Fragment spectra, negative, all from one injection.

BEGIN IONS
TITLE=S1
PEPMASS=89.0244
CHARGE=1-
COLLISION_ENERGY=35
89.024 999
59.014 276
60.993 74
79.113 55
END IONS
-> Ion C3H5O3-, likely [M-H]- of C3H6O3; structure open. (p = 0.95). RT = 1.3 min.
Candidates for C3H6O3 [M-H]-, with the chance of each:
3-hydroxypropionic acid, O=C(O)CCO (30%)
oxetane-2,2-diol, OC1(O)CCO1 (10%)
Methoxyacetic acid, COCC(=O)O (7%)
something else (53%)

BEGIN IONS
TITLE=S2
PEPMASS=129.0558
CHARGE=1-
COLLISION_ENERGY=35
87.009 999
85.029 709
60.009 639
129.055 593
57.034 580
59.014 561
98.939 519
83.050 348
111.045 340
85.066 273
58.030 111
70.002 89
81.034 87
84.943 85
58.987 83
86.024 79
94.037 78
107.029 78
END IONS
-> Assigned ions: 111.045 C6H7O2-, 87.009 C3H3O3-, 85.029 C4H5O2-, 83.050 C5H7O-, 59.014 C2H3O2-, 57.034 C3H5O-. Composition C6H9O3-; not identified further. (p = 1.00). RT = 1.3 min

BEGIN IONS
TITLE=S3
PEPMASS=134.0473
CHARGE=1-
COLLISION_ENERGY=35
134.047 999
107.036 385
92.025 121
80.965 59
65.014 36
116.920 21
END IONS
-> Peaks explained: 107.036 C4H3N4-, 92.025 C4H2N3-, 65.014 C3HN2-. Adenine, Nc1nc[nH]c2ncnc1-2; C5H5N5, [M-H]-. No standard was run. (p = 0.94). RT = 1.4 min.
Candidates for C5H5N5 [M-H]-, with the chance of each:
Adenine, Nc1nc[nH]c2ncnc1-2 (94%)
something else (6%)

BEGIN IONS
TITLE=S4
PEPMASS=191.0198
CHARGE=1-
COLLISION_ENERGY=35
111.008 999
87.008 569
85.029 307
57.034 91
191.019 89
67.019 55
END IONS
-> Fragments: 111.008 C5H3O3-, 87.008 C3H3O3-, 85.029 C4H5O2-, 57.034 C3H5O-. Citric acid, C6H8O7, [M-H]-, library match (level 2). SMILES O=C(O)CC(O)(CC(=O)O)C(=O)O No standard was run, so an isomer is possible. RT = 0.8 min

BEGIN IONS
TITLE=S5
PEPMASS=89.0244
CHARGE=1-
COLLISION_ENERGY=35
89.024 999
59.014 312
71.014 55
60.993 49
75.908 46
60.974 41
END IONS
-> Fragments: 71.014 C3H3O2-, 60.993 CHO3-, 59.014 C2H3O2-. Ion C3H5O3-, likely [M-H]- of C3H6O3; structure open. (p = 0.95). RT = 0.8 min.
Candidates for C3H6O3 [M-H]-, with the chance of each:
3-hydroxypropionic acid, O=C(O)CCO (11%)
2-hydroperoxypropanal, CC(C=O)OO (3%)
something else (86%)

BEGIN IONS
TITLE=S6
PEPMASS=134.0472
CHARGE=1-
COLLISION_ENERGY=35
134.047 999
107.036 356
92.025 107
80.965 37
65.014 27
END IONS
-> Neutral losses: CHN (hydrogen cyanide) to 107.036. Neutral formula C5H5N5 ([M-H]-); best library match Adenine, SMILES c1nc2c(N)ncnc2[nH]1. RT = 0.9 min

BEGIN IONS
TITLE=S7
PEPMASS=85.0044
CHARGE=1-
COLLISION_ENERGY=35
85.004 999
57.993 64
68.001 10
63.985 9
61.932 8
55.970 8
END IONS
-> Ion C2HN2O2-, likely [M-H]- of C2H2N2O2; structure open. (p = 0.91). RT = 1.1 min.
Candidates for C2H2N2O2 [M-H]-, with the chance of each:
1-cyano-N-hydroxyformamide, N#CC(=O)NO (13%)
Furoxan, [O-][n+]1ccno1 (3%)
something else (84%)

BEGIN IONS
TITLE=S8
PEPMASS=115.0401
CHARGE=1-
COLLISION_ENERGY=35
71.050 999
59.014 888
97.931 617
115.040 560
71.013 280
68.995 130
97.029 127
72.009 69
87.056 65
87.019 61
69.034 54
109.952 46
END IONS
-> Main product ions: 71.050 C4H7O-, 71.013 C3H3O2-, 59.014 C2H3O2-. Composition C5H7O3-; not identified further. (p = 1.00). RT = 1.1 min

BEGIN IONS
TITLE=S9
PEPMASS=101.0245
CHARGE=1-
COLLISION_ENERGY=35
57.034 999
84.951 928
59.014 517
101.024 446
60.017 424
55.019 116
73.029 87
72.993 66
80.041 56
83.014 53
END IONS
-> Composition C4H5O3-; not identified further. (p = 1.00). RT = 0.8 min

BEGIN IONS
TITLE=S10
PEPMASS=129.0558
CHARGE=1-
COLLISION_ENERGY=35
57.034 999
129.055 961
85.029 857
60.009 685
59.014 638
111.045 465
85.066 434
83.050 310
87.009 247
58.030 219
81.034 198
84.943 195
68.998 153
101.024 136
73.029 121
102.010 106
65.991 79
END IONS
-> Fragments: 85.029 C4H5O2-, 59.014 C2H3O2-, 57.034 C3H5O-. Composition C6H9O3-; not identified further. (p = 1.00). RT = 0.7 min

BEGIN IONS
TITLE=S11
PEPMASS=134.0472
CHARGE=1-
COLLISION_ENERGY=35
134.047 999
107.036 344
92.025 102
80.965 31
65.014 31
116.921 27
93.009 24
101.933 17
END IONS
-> Losses: CHN (hydrogen cyanide) to 107.036. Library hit: Adenine; C5H5N5; [M-H]-; Nc1ncnc2[nH]cnc12. RT = 1.3 min

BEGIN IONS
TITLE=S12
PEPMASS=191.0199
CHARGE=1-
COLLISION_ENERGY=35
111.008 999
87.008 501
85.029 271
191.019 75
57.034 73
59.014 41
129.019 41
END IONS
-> Characteristic ions: 59.014 acetate or sugar cross-ring ion. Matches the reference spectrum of Citric acid. Formula C6H8O7, ion [M-H]-, structure O=C(O)CC(O)(CC(=O)O)C(=O)O. RT = 0.8 min

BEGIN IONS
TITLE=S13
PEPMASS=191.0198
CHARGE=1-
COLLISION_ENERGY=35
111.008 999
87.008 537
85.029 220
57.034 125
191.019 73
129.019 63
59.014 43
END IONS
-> Fragment formulas: 111.008 C5H3O3-, 87.008 C3H3O3-. Neutral formula C6H8O7 ([M-H]-); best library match Citric acid, SMILES O=C(O)CC(O)(CC(=O)O)C(=O)O. RT = 1.3 min

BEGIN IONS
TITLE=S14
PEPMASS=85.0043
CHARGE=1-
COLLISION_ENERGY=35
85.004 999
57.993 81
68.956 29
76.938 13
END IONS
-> Ion C2HN2O2-, likely [M-H]- of C2H2N2O2; structure open. (p = 0.93). RT = 1.4 min.
Candidates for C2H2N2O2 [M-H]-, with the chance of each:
1-cyano-N-hydroxyformamide, N#CC(=O)NO (13%)
something else (87%)

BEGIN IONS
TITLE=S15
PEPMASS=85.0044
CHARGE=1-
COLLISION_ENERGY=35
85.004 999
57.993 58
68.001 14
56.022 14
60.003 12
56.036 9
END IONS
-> Ion C2HN2O2-, likely [M-H]- of C2H2N2O2; structure open. (p = 0.98). RT = 1.0 min.
Candidates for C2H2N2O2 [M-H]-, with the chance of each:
1-cyano-N-hydroxyformamide, N#CC(=O)NO (29%)
Furoxan, [O-][n+]1ccno1 (12%)
2-oxido-1,2,4-oxadiazol-2-ium, [O-][n+]1cnco1 (5%)
something else (54%)

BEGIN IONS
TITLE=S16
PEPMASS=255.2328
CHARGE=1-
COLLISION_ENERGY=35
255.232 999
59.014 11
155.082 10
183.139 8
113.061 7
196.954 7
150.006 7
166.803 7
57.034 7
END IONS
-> Assigned ions: 183.139 C11H19O2-, 113.061 C6H9O2-, 59.014 C2H3O2-, 57.034 C3H5O-. Composition C16H31O2-; not identified further. (p = 0.90). RT = 1.1 min

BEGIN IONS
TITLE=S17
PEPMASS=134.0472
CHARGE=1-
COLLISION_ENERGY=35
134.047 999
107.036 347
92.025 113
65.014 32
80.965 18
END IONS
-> Assigned ions: 107.036 C4H3N4-, 92.025 C4H2N3-, 65.014 C3HN2-. Neutral formula C5H5N5 ([M-H]-); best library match Adenine, SMILES Nc1ncnc2[nH]cnc12. RT = 0.8 min

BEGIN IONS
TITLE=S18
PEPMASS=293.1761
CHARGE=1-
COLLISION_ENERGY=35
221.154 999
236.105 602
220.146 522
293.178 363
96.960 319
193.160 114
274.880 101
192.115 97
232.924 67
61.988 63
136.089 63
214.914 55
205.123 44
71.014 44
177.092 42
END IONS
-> Fragments: 221.154 C14H21O2-, 205.123 C13H17O2-, 193.160 C13H21O-, 71.014 C3H3O2-. Level 4: C17H25O4-. RT = 0.9 min

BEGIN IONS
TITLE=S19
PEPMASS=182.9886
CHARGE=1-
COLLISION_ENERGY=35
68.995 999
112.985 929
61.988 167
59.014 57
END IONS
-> Fragment formulas: 112.985 C2F3O2-, 68.995 CF3-. Composition C3HF6O2-; not identified further. (p = 0.99). RT = 1.2 min

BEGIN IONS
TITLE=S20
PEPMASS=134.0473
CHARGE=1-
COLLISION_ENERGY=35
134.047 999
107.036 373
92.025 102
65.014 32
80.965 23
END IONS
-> Main product ions: 107.036 C4H3N4-, 92.025 C4H2N3-, 65.014 C3HN2-. Adenine, Nc1nc[nH]c2ncnc1-2; C5H5N5, [M-H]-. No standard was run. (p = 0.95). RT = 0.7 min.
Candidates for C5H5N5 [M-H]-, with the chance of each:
Adenine, Nc1nc[nH]c2ncnc1-2 (95%)
something else (5%)

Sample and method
Species: Homo sapiens
Mass spectrometer: Thermo Orbitrap Fusion Lumos Tribrid
Study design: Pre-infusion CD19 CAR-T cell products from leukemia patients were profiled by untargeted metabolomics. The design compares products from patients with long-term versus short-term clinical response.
Clinical group: leukemia
Method: HILIC negative mode
Material: pre-infusion CD19 CAR-T cells
Run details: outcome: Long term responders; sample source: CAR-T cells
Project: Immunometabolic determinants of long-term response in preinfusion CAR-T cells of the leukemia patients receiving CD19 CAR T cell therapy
